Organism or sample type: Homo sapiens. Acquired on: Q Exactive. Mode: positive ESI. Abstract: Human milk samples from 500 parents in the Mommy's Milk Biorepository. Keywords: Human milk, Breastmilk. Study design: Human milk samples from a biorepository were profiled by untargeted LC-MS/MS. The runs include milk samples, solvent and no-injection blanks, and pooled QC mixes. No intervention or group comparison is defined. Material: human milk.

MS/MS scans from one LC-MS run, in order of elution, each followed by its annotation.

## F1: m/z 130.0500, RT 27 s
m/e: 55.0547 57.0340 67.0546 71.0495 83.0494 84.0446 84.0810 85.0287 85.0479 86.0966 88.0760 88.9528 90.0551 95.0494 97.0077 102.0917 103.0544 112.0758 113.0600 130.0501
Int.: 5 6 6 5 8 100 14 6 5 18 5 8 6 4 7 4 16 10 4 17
Composition C5H8NO3+; not identified further. (p = 1.00).
Ranked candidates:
Pyroglutamic acid, O=C1CCC(C(=O)O)N1 as [M+H]+ (0.08)
4-hydroxy-2,3-dihydro-1H-pyrrole-2-carboxylic acid, O=C(O)C1CC(O)=CN1 as [M+H]+ (0.06)
glutamic acid, NC(CCC(=O)O)C(=O)O as [M+H-H2O]+ (0.05)
3,4-dihydro-2H-1,4-oxazine-3-carboxylic acid, O=C(O)C1COC=CN1 as [M+H]+ (0.04)
not listed (0.77)

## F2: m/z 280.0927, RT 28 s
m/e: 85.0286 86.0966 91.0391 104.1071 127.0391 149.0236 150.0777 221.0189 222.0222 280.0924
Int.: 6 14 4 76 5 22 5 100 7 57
C8H20NO6P, seen as [M+Na]+; assigned to Glycero-3-phosphocholine, C[N+](C)(C)CCOP(=O)([O-])OCC(O)CO. (p = 0.94).
Ranked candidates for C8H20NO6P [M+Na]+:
Glycero-3-phosphocholine, C[N+](C)(C)CCOP(=O)([O-])OCC(O)CO (0.94)
not listed (0.06)

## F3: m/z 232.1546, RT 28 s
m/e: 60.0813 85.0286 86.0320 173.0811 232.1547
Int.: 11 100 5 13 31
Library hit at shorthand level: CAR 4:0 | C11H21NO4 | [M+H]+.

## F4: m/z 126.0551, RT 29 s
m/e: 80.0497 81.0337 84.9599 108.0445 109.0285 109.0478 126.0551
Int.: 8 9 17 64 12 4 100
Composition C6H8NO2+; not identified further. Class: Phenols. (p = 1.00)

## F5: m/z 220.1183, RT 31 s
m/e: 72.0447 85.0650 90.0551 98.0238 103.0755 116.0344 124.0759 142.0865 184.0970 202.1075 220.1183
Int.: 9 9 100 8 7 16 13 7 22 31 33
pantothenic acid, C9H17NO5, [M+H]+, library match (level 2). SMILES CC(C)(CO)C(O)C(=O)NCCC(=O)O

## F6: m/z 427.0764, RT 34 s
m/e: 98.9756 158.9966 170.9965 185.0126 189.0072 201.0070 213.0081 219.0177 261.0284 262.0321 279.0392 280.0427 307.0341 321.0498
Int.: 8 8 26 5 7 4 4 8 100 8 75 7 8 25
No annotation.

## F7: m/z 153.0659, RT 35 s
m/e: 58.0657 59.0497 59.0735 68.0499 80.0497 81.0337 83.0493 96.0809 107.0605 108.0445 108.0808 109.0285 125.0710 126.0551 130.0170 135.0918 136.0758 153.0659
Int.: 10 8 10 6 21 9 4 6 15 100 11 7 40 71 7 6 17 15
Likely formula C7H8N2O2 ([M+H]+, ion C7H9N2O2+). (p = 0.85)

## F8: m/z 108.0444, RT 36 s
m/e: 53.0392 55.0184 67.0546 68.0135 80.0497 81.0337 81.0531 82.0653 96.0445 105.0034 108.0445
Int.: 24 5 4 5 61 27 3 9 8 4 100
Composition C6H6NO+; not identified further. (p = 0.99).
Ranked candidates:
3-amino-4-hydroxycyclohexa-2,5-dien-1-one, NC1=CC(=O)C=CC1O as [M+H-H2O]+ (0.09)
Pyridine-3-carbaldehyde, O=Cc1cccnc1 as [M+H]+ (0.05)
not listed (0.86)

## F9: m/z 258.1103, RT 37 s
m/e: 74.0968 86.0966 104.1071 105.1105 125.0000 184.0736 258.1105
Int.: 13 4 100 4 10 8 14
Glycero-3-phosphocholine, C8H21NO6P, [M]+, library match (level 2). SMILES C[N+](C)(C)CCOP(=O)(O)OCC(O)CO

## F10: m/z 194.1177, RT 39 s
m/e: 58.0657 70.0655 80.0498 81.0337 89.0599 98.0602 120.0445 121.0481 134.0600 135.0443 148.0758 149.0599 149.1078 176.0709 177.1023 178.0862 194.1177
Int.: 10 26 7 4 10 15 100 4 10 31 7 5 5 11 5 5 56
Composition C11H16NO2+; not identified further. (p = 1.00).
Ranked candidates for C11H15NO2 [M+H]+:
Butyl anthranilate, CCCCOC(=O)c1ccccc1N (0.36)
Isobutyl anthranilate, CC(C)COC(=O)c1ccccc1N (0.08)
not listed (0.56)

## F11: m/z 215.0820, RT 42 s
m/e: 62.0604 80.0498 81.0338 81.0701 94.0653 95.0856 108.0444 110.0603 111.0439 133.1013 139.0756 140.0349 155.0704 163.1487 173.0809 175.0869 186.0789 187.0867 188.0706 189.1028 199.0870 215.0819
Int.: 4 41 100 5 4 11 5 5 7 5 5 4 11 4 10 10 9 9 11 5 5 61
Composition C12H11N2O2+; not identified further. (p = 0.98)

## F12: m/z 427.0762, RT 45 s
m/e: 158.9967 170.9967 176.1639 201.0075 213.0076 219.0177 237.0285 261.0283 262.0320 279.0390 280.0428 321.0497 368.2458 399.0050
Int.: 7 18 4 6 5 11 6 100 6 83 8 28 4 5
Unassigned.

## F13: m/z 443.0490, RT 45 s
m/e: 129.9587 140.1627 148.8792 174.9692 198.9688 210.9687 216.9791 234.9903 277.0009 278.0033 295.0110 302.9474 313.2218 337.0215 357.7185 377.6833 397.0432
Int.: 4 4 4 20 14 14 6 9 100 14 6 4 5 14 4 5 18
No confident match or formula.

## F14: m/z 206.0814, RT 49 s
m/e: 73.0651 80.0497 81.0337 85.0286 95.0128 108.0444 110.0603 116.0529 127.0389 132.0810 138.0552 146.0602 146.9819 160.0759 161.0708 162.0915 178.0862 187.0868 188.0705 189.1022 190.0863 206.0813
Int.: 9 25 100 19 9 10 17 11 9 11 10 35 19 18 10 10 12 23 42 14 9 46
Composition C11H12NO3+; not identified further. (p = 0.99)

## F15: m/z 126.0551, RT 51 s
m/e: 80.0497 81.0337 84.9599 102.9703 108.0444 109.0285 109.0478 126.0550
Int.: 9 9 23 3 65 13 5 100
Likely formula C6H7NO2 ([M+H]+, ion C6H8NO2+). (p = 0.96).
Ranked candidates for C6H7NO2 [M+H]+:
4-aminobenzene-1,3-diol, Nc1ccc(O)cc1O (0.06)
4-Aminocatechol, Nc1ccc(O)c(O)c1 (0.06)
3-aminobenzene-1,2-diol, Nc1cccc(O)c1O (0.06)
2-aminobenzene-1,3-diol, Nc1c(O)cccc1O (0.05)
aminohydroquinone, Nc1cc(O)ccc1O (0.04)
not listed (0.73)

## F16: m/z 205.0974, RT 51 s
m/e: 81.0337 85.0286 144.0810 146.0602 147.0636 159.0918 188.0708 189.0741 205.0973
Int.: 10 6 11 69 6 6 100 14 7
C11H12N2O2, seen as [M+H]+. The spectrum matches Tryptophan, NC(Cc1c[nH]c2ccccc12)C(=O)O (MSI level 2). The spectrum does not separate it from O=C(O)CNCc1c[nH]c2ccccc12.

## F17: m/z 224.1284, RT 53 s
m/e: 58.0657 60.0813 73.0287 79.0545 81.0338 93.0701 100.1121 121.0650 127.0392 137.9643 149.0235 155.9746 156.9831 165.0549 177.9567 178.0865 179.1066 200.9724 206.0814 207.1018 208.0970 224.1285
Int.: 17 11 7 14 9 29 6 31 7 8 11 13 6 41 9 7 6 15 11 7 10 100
Composition C12H18NO3+; not identified further. (p = 1.00)

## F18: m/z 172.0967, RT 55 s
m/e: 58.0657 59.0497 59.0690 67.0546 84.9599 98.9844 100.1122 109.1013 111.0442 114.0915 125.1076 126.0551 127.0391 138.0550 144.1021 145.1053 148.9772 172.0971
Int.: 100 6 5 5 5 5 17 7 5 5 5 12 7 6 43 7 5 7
Ion formula probably C8H14NO3+. (p = 0.63)

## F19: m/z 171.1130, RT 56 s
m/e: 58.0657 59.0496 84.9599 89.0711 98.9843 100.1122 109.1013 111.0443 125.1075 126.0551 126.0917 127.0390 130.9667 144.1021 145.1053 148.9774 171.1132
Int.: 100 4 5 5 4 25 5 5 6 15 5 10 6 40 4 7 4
Composition C8H15N2O2+; not identified further. (p = 0.99)

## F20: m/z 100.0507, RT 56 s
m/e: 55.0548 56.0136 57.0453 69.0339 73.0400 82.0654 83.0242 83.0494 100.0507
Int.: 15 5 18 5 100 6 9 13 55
Likely formula C3H5N3O ([M+H]+, ion C3H6N3O+). (p = 0.98).
Ranked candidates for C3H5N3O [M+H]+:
cyanomethylurea, N#CCNC(N)=O (0.13)
5-amino-1H-imidazol-4-ol, Nc1[nH]cnc1O (0.07)
N=C1OC(=N)C1N (in silico) (0.06)
4-amino-1,3-dihydroimidazol-2-one, Nc1c[nH]c(=O)[nH]1 (0.05)
2,5-dihydro-1H-1,3,5-triazin-6-one, O=C1NC=NCN1 (0.05)
not listed (0.64)

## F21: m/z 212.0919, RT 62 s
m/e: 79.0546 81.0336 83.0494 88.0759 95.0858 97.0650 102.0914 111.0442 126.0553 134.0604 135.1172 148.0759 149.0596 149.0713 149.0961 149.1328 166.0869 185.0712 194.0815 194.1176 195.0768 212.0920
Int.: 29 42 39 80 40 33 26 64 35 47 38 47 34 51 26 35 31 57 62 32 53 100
Not annotated.

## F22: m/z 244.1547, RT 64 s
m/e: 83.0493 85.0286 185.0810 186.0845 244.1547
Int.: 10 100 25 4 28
C12H22NO4, seen as [M]+: CAR 5:1.

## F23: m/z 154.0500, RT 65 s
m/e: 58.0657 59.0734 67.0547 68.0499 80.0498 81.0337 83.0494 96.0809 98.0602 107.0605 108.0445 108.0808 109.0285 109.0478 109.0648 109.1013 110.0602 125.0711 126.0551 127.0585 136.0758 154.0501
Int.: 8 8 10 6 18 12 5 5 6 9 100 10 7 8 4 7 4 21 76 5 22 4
Likely formula C7H7NO3 ([M+H]+, ion C7H8NO3+). (p = 0.81)

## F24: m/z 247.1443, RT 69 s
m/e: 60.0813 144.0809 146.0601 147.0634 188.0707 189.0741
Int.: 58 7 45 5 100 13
Putatively Hypaphorine (C14H18N2O2, [M+H]+): C[N+](C)(C)C(Cc1c[nH]c2ccccc12)C(=O)[O-]

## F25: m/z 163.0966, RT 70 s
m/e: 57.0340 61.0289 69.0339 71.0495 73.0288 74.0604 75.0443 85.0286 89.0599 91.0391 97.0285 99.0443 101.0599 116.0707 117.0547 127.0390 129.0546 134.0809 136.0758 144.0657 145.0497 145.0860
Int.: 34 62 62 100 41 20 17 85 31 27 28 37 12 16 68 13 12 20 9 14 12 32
Level 4: C7H15O4+.
